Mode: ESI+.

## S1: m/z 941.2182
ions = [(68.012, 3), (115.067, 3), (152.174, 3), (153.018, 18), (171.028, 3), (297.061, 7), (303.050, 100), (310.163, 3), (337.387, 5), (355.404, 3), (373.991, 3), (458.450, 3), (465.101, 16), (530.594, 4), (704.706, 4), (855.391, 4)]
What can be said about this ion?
Likely formula C40H44O26 ([M+H]+, ion C40H45O26+). Class: Flavonoids. It comes off at 2.9 min.
Fragment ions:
  153.018 C7H5O4+
  297.061 C13H13O8+
  303.050 C15H11O7+

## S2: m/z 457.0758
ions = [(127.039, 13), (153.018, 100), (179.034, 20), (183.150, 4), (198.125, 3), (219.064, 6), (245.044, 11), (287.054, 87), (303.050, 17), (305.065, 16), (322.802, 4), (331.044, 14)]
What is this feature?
Likely formula C22H16O11 ([M+H]+, ion C22H17O11+). It comes off at 3.8 min.
Fragment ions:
  127.039 C6H7O3+
  153.018 C7H5O4+
  179.034 C9H7O4+
  219.064 C12H11O4+
  245.044 C13H9O5+
  287.054 C15H11O6+ (loss of C7H6O5)
  303.050 C15H11O7+ (loss of C7H6O4)
  305.065 C15H13O7+ (loss of C7H4O4)
  331.044 C16H11O8+ (loss of C6H6O3)

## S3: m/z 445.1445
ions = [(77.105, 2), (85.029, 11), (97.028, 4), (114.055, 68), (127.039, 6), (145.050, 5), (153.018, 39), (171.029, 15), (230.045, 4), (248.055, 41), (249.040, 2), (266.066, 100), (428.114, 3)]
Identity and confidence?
Likely formula C18H21NO11 ([M+NH4]+, ion C18H25N2O11+). It comes off at 3.6 min.
Fragment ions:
  85.029 C4H5O2+
  114.055 C5H8NO2+
  127.039 C6H7O3+
  145.050 C6H9O4+
  153.018 C7H5O4+
  171.029 C7H7O5+
  230.045 C12H8NO4+
  248.055 C12H10NO5+ (loss of C6H15NO6)
  266.066 C12H12NO6+ (loss of C6H13NO5)
Candidates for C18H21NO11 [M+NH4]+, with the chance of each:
  Rhodiocyanoside B, N#CC(=CCOC1OC(CO)C(O)C(O)C1O)COC(=O)c1cc(O)c(O)c(O)c1, p=10%
  not listed, p=90%

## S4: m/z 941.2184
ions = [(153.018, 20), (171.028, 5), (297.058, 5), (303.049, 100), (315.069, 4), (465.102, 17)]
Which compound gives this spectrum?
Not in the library, but it fragments like Quercetin 3-O-beta-D-glucose-7-O-beta-D-gentiobioside (O=c1c(OC2OC(CO)C(O)C(O)C2O)c(-c2ccc(O)c(O)c2)oc2cc(OC3OC(COC4OC(CO)C(O)C(O)C4O)C(O)C(O)C3O)cc(O)c12) offset by +152.0110 = +C7H4O4. That gives C40H44O26 ([M+H]+). Likely change: a galloyl group added. The link is tentative. It comes off at 2.8 min.
Fragment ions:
  153.018 C7H5O4+
  303.049 C15H11O7+
  465.102 C21H21O12+

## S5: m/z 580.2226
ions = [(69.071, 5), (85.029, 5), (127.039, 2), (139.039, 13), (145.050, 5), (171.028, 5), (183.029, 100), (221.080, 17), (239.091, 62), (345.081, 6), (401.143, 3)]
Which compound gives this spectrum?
Likely formula C24H34O15 ([M+NH4]+, ion C24H38NO15+). It comes off at 3.7 min.
Fragment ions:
  69.071 C5H9+
  85.029 C4H5O2+
  139.039 C7H7O3+
  145.050 C6H9O4+
  171.028 C7H7O5+
  183.029 C8H7O5+
  221.080 C12H13O4+
  239.091 C12H15O5+
  345.081 C14H17O10+

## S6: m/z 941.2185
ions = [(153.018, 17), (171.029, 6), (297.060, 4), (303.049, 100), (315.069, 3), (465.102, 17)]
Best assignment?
Composition C40H45O26+; not identified further. Class: Flavonoids. It comes off at 2.8 min.
Fragment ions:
  153.018 C7H5O4+
  171.029 C7H7O5+
  297.060 C13H13O8+
  303.049 C15H11O7+
  465.102 C21H21O12+

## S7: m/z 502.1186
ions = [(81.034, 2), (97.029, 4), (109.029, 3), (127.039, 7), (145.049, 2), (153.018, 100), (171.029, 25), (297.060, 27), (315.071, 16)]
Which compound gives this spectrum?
[3,4,5-trihydroxy-6-(3,4,5-trihydroxybenzoyl)oxyoxan-2-yl]methyl 3,4,5-trihydroxybenzoate, C20H20O14, [M+NH4]+, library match (level 2). SMILES O=C(OCC1OC(OC(=O)c2cc(O)c(O)c(O)c2)C(O)C(O)C1O)c1cc(O)c(O)c(O)c1 No standard was run, so an isomer is possible. Compound class: Phenylpropanoids and polyketides > Tannins. It comes off at 3.4 min.
Fragment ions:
  81.034 C5H5O+
  97.029 C5H5O2+
  109.029 C6H5O2+
  127.039 C6H7O3+
  145.049 C6H9O4+
  153.018 C7H5O4+
  171.029 C7H7O5+
  297.060 C13H13O8+
  315.071 C13H15O9+ (loss of C7H9NO5)

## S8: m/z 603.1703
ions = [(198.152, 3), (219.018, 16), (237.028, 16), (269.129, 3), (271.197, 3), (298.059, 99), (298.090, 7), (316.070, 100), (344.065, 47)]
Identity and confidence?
Formula only (level 4): C29H21F3N8O4, [M+H]+. It comes off at 2.8 min.
Fragment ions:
  298.059 C16H7F3N3+
  316.070 C16H9F3N3O+
  344.065 C17H9F3N3O2+

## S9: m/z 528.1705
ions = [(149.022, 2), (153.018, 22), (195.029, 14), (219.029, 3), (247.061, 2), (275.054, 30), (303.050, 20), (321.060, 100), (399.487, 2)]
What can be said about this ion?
Best ion formula, uncertain: C23H30NO13+. Another ion of the same compound would help confirm this. It comes off at 3.7 min.
Fragment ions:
  153.018 C7H5O4+
  195.029 C9H7O5+
  275.054 C14H11O6+
  303.050 C15H11O7+
  321.060 C15H13O8+

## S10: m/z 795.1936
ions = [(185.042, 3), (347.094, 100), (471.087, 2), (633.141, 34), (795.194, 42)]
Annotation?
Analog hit: Kaempferol 3-O-neohesperidoside 7-O-glucoside | CC1OC(OC2C(Oc3c(-c4ccc(O)cc4)oc4cc(OC5OC(CO)C(O)C(O)C5O)cc(O)c4c3=O)OC(CO)C(O)C2O)C(O)C(O)C1O | [M+Na]+ | delta +15.9949 | +O. Formula C33H40O21, [M+Na]+. Suggests an extra oxygen (hydroxylated or oxidized form). The link is tentative. It comes off at 3.2 min.
Fragment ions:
  185.042 C6H10NaO5+
  347.094 C12H20NaO10+
  633.141 C27H30NaO16+ (loss of C6H10O5)
  795.194 C33H40NaO21+ precursor

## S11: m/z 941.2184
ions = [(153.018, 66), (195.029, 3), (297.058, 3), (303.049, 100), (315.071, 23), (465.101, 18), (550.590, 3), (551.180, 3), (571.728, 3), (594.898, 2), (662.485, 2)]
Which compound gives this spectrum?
Composition C40H45O26+; not identified further. Class: Flavonoids. It comes off at 3.2 min.
Fragment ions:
  153.018 C7H5O4+
  303.049 C15H11O7+
  315.071 C13H15O9+

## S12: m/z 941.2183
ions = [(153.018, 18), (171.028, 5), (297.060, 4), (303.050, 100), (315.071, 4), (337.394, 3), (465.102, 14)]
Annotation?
Composition C40H45O26+; not identified further. Class: Flavonoids. It comes off at 2.8 min.
Fragment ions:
  153.018 C7H5O4+
  171.028 C7H7O5+
  297.060 C13H13O8+
  303.050 C15H11O7+
  465.102 C21H21O12+

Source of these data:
Organism: Adromischus cristatus
Instrument: Orbitrap Fusion
Material: flower
Setting: botanical garden, adult live plants
Data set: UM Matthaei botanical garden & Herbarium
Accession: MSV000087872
